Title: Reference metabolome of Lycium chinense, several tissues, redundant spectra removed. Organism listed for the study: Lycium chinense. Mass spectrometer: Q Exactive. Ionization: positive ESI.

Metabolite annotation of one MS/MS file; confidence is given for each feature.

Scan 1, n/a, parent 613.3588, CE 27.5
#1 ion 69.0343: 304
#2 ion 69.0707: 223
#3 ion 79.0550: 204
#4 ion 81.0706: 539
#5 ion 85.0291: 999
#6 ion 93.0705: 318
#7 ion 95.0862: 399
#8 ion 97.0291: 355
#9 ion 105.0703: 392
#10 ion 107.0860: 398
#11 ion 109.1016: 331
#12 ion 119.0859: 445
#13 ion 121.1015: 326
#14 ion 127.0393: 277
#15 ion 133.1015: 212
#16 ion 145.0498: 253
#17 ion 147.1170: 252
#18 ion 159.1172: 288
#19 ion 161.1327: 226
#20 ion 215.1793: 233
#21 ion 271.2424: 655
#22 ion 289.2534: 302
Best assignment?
Ion formula C32H53O11+; adduct and structure open.
Fragment ions: 69.0343 C4H5O+; 69.0707 C5H9+; 79.0550 C6H7+; 81.0706 C6H9+; 85.0291 C4H5O2+; 93.0705 C7H9+; 95.0862 C7H11+; 97.0291 C5H5O2+; 105.0703 C8H9+; 107.0860 C8H11+; 109.1016 C8H13+; 119.0859 C9H11+; 121.1015 C9H13+; 127.0393 C6H7O3+; 133.1015 C10H13+; 145.0498 C6H9O4+; 147.1170 C11H15+; 159.1172 C12H15+; 161.1327 C12H17+; 215.1793 C16H23+; 271.2424 C20H31+; 289.2534 C20H33O+

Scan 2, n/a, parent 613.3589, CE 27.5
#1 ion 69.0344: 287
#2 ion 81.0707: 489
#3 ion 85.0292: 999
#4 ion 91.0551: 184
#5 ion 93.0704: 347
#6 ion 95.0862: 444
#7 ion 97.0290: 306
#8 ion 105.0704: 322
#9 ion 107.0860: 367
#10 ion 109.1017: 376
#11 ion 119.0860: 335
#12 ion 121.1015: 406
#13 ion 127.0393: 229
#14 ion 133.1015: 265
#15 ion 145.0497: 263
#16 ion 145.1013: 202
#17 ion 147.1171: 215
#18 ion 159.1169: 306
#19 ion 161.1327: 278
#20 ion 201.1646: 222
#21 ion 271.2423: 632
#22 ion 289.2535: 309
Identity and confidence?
Ion formula C32H53O11+; adduct and structure open. Likely class: Prenol lipids.
Fragment ions: 69.0344 C4H5O+; 81.0707 C6H9+; 85.0292 C4H5O2+; 91.0551 C7H7+; 93.0704 C7H9+; 95.0862 C7H11+; 97.0290 C5H5O2+; 105.0704 C8H9+; 107.0860 C8H11+; 109.1017 C8H13+; 119.0860 C9H11+; 121.1015 C9H13+; 127.0393 C6H7O3+; 133.1015 C10H13+; 145.0497 C6H9O4+; 145.1013 C11H13+; 147.1171 C11H15+; 159.1169 C12H15+; 161.1327 C12H17+; 201.1646 C15H21+; 271.2423 C20H31+; 289.2535 C20H33O+

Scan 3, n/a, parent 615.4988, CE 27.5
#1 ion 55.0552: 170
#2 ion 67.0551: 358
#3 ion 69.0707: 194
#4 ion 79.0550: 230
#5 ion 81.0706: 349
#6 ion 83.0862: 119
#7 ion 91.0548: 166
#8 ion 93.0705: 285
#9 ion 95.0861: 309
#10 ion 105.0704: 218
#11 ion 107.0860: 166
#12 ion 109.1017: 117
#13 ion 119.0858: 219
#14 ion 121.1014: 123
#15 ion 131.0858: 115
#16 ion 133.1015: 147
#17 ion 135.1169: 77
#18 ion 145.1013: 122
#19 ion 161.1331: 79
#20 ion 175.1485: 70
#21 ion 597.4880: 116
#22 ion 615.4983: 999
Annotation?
Ion C39H67O5+, likely [M+H]+ of C39H66O5; structure open. Likely class: Glycerolipids.
Fragment ions: 55.0552 C4H7+; 67.0551 C5H7+; 69.0707 C5H9+; 79.0550 C6H7+; 81.0706 C6H9+; 83.0862 C6H11+; 91.0548 C7H7+; 93.0705 C7H9+; 95.0861 C7H11+; 105.0704 C8H9+; 107.0860 C8H11+; 109.1017 C8H13+; 119.0858 C9H11+; 121.1014 C9H13+; 131.0858 C10H11+; 133.1015 C10H13+; 135.1169 C10H15+; 145.1013 C11H13+; 161.1331 C12H17+; 175.1485 C13H19+; 597.4880 C39H65O4+; 615.4983 precursor

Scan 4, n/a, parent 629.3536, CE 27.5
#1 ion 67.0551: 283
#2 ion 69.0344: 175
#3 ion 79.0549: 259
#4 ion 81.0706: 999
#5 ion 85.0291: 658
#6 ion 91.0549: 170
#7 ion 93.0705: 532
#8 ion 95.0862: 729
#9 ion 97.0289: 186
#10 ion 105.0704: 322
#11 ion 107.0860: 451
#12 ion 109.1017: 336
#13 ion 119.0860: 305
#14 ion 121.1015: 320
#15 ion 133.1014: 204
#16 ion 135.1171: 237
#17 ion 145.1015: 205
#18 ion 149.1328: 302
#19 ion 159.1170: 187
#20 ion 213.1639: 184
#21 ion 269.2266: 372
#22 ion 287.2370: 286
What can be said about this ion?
Ion formula C32H53O12+; adduct and structure open. Likely class: Prenol lipids.
Fragment ions: 67.0551 C5H7+; 69.0344 C4H5O+; 79.0549 C6H7+; 81.0706 C6H9+; 85.0291 C4H5O2+; 91.0549 C7H7+; 93.0705 C7H9+; 95.0862 C7H11+; 97.0289 C5H5O2+; 105.0704 C8H9+; 107.0860 C8H11+; 109.1017 C8H13+; 119.0860 C9H11+; 121.1015 C9H13+; 133.1014 C10H13+; 135.1171 C10H15+; 145.1015 C11H13+; 149.1328 C11H17+; 159.1170 C12H15+; 213.1639 C16H21+; 269.2266 C20H29+; 287.2370 C20H31O+

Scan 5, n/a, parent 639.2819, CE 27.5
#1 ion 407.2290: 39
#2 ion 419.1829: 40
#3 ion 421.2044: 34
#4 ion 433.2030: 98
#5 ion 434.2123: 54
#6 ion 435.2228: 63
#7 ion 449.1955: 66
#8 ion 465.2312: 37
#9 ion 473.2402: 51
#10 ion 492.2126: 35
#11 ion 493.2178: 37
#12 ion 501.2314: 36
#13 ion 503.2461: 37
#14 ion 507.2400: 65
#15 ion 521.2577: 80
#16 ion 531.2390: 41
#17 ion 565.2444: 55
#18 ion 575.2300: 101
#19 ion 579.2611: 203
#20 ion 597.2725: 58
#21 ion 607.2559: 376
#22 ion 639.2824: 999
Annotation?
Ion C36H39N4O7+, likely [M+H]+ of C36H38N4O7; structure open. Likely class: Tetrapyrroles and derivatives.
Fragment ions: 407.2290 C20H31N4O5+; 419.1829 C21H27N2O7+; 421.2044 C27H25N4O+; 434.2123 C30H28NO2+; 449.1955 C25H27N3O5+•; 473.2402 C24H33N4O6+; 507.2400 C31H31N4O3+; 565.2444 C33H33N4O5+; 575.2300 C34H31N4O5+; 579.2611 C34H35N4O5+; 597.2725 C34H37N4O6+; 607.2559 C35H35N4O6+; 639.2824 precursor

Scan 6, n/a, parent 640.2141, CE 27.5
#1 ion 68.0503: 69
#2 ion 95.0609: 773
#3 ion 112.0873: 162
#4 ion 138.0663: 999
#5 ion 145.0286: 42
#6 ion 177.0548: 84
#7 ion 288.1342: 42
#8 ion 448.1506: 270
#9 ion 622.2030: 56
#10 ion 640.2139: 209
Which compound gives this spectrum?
Ion C31H34N3O12+, likely [M+H]+ of C31H33N3O12; structure open.
Fragment ions: 68.0503 C4H6N+; 95.0609 C5H7N2+; 112.0873 C5H10N3+; 138.0663 C6H8N3O+; 145.0286 C9H5O2+; 177.0548 C10H9O3+; 288.1342 C15H18N3O3+; 448.1506 C24H22N3O6+; 622.2030 C31H32N3O11+; 640.2139 precursor

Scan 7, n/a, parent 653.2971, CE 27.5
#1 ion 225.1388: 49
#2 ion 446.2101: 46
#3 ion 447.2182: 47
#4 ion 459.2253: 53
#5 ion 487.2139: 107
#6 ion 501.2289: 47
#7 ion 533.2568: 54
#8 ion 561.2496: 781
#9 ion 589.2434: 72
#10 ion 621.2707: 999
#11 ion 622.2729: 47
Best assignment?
Ion C37H41N4O7+, likely [M+H]+ of C37H40N4O7; structure open. Likely class: Tetrapyrroles and derivatives.
Ranked candidates for C37H40N4O7 [M+H]+: C=Cc1c2[nH]c(c1C)C=C1N=C(C(=C(O)C(=O)OC)C3=NC(=CC4=NC(=C2)C(C)=C4CC)C(C)=C3C(=O)OC)C(CCC(=O)OC)C1C 0.14; C=Cc1c(C)c2cc3nc(c4c5nc(cc6[nH]c(cc1[nH]2)c(C)c6CC)C(C)=C5C(=O)OC4(OC)C(=O)OC)C(CCC(=O)OC)C3C 0.08; something else 0.78
Fragment ions: 225.1388 C15H17N2+; 459.2253 C23H31N4O6+; 561.2496 C34H33N4O4+; 621.2707 C36H37N4O6+

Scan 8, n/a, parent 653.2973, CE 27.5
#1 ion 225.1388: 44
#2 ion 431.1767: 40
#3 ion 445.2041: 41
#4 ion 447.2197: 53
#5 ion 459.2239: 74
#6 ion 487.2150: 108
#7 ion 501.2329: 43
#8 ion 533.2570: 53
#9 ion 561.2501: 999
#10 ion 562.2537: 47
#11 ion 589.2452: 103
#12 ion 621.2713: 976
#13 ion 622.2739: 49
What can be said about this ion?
Ion C37H41N4O7+, likely [M+H]+ of C37H40N4O7; structure open. Likely class: Tetrapyrroles and derivatives.
Ranked candidates for C37H40N4O7 [M+H]+: C=Cc1c2[nH]c(c1C)C=C1N=C(C(=C(O)C(=O)OC)C3=NC(=CC4=NC(=C2)C(C)=C4CC)C(C)=C3C(=O)OC)C(CCC(=O)OC)C1C 0.14; C=Cc1c(C)c2cc3nc(c4c5nc(cc6[nH]c(cc1[nH]2)c(C)c6CC)C(C)=C5C(=O)OC4(OC)C(=O)OC)C(CCC(=O)OC)C3C 0.08; something else 0.78
Fragment ions: 225.1388 C15H17N2+; 431.1767 C29H23N2O2+; 445.2041 C29H25N4O+; 447.2197 C29H27N4O+; 459.2239 C23H31N4O6+; 487.2150 C31H27N4O2+; 533.2570 C33H33N4O3+; 561.2501 C34H33N4O4+; 589.2452 C35H33N4O5+; 621.2713 C36H37N4O6+

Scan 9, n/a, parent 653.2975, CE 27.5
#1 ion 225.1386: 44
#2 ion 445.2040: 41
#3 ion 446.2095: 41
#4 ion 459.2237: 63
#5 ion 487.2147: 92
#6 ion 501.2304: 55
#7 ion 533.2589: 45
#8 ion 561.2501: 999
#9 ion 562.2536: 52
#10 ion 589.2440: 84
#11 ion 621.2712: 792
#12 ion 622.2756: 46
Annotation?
Ion C37H41N4O7+, likely [M+H]+ of C37H40N4O7; structure open. Likely class: Tetrapyrroles and derivatives.
Ranked candidates for C37H40N4O7 [M+H]+: C=Cc1c2[nH]c(c1C)C=C1N=C(C(=C(O)C(=O)OC)C3=NC(=CC4=NC(=C2)C(C)=C4CC)C(C)=C3C(=O)OC)C(CCC(=O)OC)C1C 0.14; C=Cc1c(C)c2cc3nc(c4c5nc(cc6[nH]c(cc1[nH]2)c(C)c6CC)C(C)=C5C(=O)OC4(OC)C(=O)OC)C(CCC(=O)OC)C3C 0.08; something else 0.78
Fragment ions: 225.1386 C15H17N2+; 445.2040 C29H25N4O+; 446.2095 C26H28N3O4+; 459.2237 C23H31N4O6+; 561.2501 C34H33N4O4+; 621.2712 C36H37N4O6+

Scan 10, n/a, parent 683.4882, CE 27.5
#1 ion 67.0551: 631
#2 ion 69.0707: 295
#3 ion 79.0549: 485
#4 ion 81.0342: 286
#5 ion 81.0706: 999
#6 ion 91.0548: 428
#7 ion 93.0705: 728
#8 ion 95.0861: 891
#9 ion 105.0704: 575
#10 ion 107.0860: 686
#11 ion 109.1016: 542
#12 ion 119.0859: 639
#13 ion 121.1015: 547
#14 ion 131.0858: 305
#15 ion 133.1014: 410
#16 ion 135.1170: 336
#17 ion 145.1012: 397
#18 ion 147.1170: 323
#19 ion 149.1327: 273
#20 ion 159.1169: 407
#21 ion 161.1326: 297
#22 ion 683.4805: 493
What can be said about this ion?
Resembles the [M+H]+ spectrum of a known compound (CC(=O)OCC1(C)C(OC(C)=O)CCC2(C)CC3CCC4C(=CC(=O)C5C(C)(C)C(OC(C)=O)CCC45C)CC3(C)CC21, m/z 599.3942); the precursor differs by +C6H12. So [M+H]+ of C42H66O7. The link is tentative.
Fragment ions: 79.0549 C6H7+; 81.0706 C6H9+; 93.0705 C7H9+; 95.0861 C7H11+; 105.0704 C8H9+; 107.0860 C8H11+; 109.1016 C8H13+; 119.0859 C9H11+; 121.1015 C9H13+; 131.0858 C10H11+; 133.1014 C10H13+; 135.1170 C10H15+; 145.1012 C11H13+; 147.1170 C11H15+; 149.1327 C11H17+; 159.1169 C12H15+; 161.1326 C12H17+

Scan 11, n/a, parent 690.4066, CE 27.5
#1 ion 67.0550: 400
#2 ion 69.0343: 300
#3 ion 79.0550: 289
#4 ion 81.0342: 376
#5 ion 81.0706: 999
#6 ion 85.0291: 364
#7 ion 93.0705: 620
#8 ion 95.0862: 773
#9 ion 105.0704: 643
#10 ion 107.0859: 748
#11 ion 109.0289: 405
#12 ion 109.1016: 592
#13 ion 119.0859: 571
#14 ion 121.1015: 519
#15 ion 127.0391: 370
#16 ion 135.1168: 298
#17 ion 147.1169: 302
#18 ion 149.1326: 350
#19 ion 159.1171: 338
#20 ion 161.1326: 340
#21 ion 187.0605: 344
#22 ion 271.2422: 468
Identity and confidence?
Ion C34H60NO13+, likely [M+NH4]+ of C34H56O13; structure open. Likely class: Prenol lipids.
Fragment ions: 67.0550 C5H7+; 69.0343 C4H5O+; 79.0550 C6H7+; 81.0342 C5H5O+; 81.0706 C6H9+; 85.0291 C4H5O2+; 93.0705 C7H9+; 95.0862 C7H11+; 105.0704 C8H9+; 107.0859 C8H11+; 109.0289 C6H5O2+; 109.1016 C8H13+; 119.0859 C9H11+; 121.1015 C9H13+; 127.0391 C6H7O3+; 135.1168 C10H15+; 147.1169 C11H15+; 149.1326 C11H17+; 159.1171 C12H15+; 161.1326 C12H17+; 187.0605 C8H11O5+; 271.2422 C20H31+

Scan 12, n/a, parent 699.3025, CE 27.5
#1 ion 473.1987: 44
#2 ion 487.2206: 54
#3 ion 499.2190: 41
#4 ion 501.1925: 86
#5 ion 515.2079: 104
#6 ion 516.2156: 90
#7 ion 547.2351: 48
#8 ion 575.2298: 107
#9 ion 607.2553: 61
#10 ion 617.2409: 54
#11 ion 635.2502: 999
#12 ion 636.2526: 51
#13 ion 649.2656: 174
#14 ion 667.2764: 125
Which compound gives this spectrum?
Ion C38H43N4O9+, likely [M+H]+ of C38H42N4O9; structure open. Likely class: Tetrapyrroles and derivatives.
Ranked candidates for C38H42N4O9 [M+H]+: COC(=O)CCC1=C(CC(=O)OC)c2cc3[nH]c(cc4nc(cc5[nH]c(cc1n2)c(CCC(=O)OC)c5CC(=O)OC)C(C)(C)C4=O)c(C)c3C 0.09; COC(=O)CCC1=C(CC(=O)OC)c2cc3[nH]c(cc4nc(cc5[nH]c(cc1n2)c(CCC(=O)OC)c5CC(=O)OC)C(=O)C4(C)C)c(C)c3C 0.05; CCc1c(C)c2cc3[nH]c(cc4nc(c(C(=O)C(=O)OC)c5nc(cc1[nH]2)C(C)=C5C(=O)OC)C(CCC(=O)OC)C4C)c(C)c3CC(=O)OC (in silico) 0.05; CCc1c(C)c2cc3[nH]c(cc4nc(c(C(C(=O)OC)C(=O)OC)c5nc(cc1[nH]2)C(C)=C5C(=O)OC)C(CCC(=O)OC)C4C)c(C)c3C=O (in silico) 0.04; something else 0.77
Fragment ions: 487.2206 C24H31N4O7+; 499.2190 C25H31N4O7+; 501.1925 C30H29O7+; 515.2079 C31H31O7+; 575.2298 C33H35O9+; 607.2553 C35H35N4O6+; 617.2409 C36H33N4O6+; 635.2502 C36H35N4O7+; 649.2656 C37H37N4O7+; 667.2764 C37H39N4O8+

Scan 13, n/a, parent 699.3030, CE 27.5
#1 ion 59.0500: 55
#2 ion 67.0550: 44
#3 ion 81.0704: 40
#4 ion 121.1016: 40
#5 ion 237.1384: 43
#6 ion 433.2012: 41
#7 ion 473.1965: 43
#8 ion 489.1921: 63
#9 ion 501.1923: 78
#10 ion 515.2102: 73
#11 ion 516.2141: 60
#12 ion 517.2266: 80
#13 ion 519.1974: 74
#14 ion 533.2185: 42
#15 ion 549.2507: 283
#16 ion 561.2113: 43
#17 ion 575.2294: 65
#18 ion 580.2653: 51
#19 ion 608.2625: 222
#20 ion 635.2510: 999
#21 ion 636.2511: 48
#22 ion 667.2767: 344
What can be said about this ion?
Ion C38H43N4O9+, likely [M+H]+ of C38H42N4O9; structure open. Likely class: Tetrapyrroles and derivatives.
Ranked candidates for C38H42N4O9 [M+H]+: COC(=O)CCC1=C(CC(=O)OC)c2cc3[nH]c(cc4nc(cc5[nH]c(cc1n2)c(CCC(=O)OC)c5CC(=O)OC)C(C)(C)C4=O)c(C)c3C 0.08; COC(=O)CCC1=C(CC(=O)OC)c2cc3[nH]c(cc4nc(cc5[nH]c(cc1n2)c(CCC(=O)OC)c5CC(=O)OC)C(=O)C4(C)C)c(C)c3C 0.07; CCc1c(C)c2cc3[nH]c(cc4nc(c(C(C(=O)OC)C(=O)OC)c5nc(cc1[nH]2)C(C)=C5C(=O)OC)C(CCC(=O)OC)C4C)c(C)c3C=O (in silico) 0.03; something else 0.82
Fragment ions: 59.0500 C3H7O+; 67.0550 C5H7+; 81.0704 C6H9+; 121.1016 C9H13+; 237.1384 C16H17N2+; 433.2012 C27H29O5+; 473.1965 C29H29O6+; 501.1923 C30H29O7+; 516.2141 C29H30N3O6+; 575.2294 C33H35O9+; 580.2653 C31H38N3O8+; 608.2625 C32H38N3O9+; 635.2510 C36H35N4O7+; 667.2767 C37H39N4O8+

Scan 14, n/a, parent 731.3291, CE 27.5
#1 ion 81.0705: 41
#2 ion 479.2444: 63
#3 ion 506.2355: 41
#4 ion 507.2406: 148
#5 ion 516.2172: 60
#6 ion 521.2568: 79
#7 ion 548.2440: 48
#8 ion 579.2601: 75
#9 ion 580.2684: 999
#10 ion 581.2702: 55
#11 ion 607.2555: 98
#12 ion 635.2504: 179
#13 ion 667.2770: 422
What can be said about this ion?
Unknown.

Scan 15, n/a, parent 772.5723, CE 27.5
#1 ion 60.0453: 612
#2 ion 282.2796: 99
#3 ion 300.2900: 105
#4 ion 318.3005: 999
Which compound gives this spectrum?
No annotation.

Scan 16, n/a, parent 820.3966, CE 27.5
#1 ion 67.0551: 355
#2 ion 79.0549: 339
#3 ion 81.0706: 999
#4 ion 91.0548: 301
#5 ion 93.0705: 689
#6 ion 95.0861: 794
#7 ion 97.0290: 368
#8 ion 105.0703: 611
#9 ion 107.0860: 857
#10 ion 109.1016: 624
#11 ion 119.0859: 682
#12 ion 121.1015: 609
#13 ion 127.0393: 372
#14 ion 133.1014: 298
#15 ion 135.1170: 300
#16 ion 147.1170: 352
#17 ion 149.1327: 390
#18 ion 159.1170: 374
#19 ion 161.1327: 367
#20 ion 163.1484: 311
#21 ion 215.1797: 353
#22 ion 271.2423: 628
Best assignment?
Ion C38H62NO18+, likely [M+NH4]+ of C38H58O18; structure open.
Ranked candidates for C38H58O18 [M+NH4]+: C=CC(C)(CCC=C(C)CCC=C(C)CCC=C(C)COC1OC(COC(=O)CC(=O)O)C(O)C(O)C1O)OC1OC(COC(=O)CC(=O)O)C(O)C(O)C1O (in silico) 0.11; something else 0.89
Fragment ions: 67.0551 C5H7+; 79.0549 C6H7+; 81.0706 C6H9+; 91.0548 C7H7+; 93.0705 C7H9+; 95.0861 C7H11+; 97.0290 C5H5O2+; 105.0703 C8H9+; 107.0860 C8H11+; 109.1016 C8H13+; 119.0859 C9H11+; 121.1015 C9H13+; 127.0393 C6H7O3+; 133.1014 C10H13+; 135.1170 C10H15+; 147.1170 C11H15+; 149.1327 C11H17+; 159.1170 C12H15+; 161.1327 C12H17+; 163.1484 C12H19+; 215.1797 C16H23+; 271.2423 C20H31+

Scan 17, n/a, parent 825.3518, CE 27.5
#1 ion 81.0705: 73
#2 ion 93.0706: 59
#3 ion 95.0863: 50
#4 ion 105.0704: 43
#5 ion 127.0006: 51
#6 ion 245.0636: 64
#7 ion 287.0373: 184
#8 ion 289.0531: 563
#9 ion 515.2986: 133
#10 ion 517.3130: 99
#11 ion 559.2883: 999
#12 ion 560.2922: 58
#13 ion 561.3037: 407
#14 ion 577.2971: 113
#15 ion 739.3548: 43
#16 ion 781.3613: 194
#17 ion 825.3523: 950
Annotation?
Ion C38H58NaO18+, likely [M+Na]+ of C38H58O18; structure open. Likely class: Prenol lipids.
Ranked candidates for C38H58O18 [M+Na]+: C=CC(C)(CCC=C(C)CCC=C(C)CCC=C(C)COC1OC(COC(=O)CC(=O)O)C(O)C(O)C1O)OC1OC(COC(=O)CC(=O)O)C(O)C(O)C1O (in silico) 0.16; something else 0.84
Fragment ions: 81.0705 C6H9+; 93.0706 C7H9+; 95.0863 C7H11+; 105.0704 C8H9+; 127.0006 C3H4NaO4+; 245.0636 C8H14NaO7+; 287.0373 C9H12NaO9+; 289.0531 C9H14NaO9+; 515.2986 C28H44NaO7+; 559.2883 C29H44NaO9+; 561.3037 C29H46NaO9+; 825.3523 precursor

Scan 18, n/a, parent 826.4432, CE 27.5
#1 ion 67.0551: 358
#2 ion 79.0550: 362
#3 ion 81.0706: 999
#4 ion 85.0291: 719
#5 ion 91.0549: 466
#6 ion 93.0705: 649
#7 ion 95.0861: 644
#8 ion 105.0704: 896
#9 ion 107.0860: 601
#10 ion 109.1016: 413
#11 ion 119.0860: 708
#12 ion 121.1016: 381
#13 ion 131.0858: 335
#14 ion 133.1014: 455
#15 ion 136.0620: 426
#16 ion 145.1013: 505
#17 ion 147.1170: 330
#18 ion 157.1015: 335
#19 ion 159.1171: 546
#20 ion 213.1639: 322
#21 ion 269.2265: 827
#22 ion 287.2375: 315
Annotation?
Ion C38H68NO18+, likely [M+NH4]+ of C38H64O18; structure open. Likely class: Prenol lipids.
Fragment ions: 67.0551 C5H7+; 79.0550 C6H7+; 81.0706 C6H9+; 85.0291 C4H5O2+; 91.0549 C7H7+; 93.0705 C7H9+; 95.0861 C7H11+; 105.0704 C8H9+; 107.0860 C8H11+; 109.1016 C8H13+; 119.0860 C9H11+; 121.1016 C9H13+; 131.0858 C10H11+; 133.1014 C10H13+; 145.1013 C11H13+; 147.1170 C11H15+; 157.1015 C12H13+; 159.1171 C12H15+; 213.1639 C16H21+; 269.2265 C20H29+; 287.2375 C20H31O+
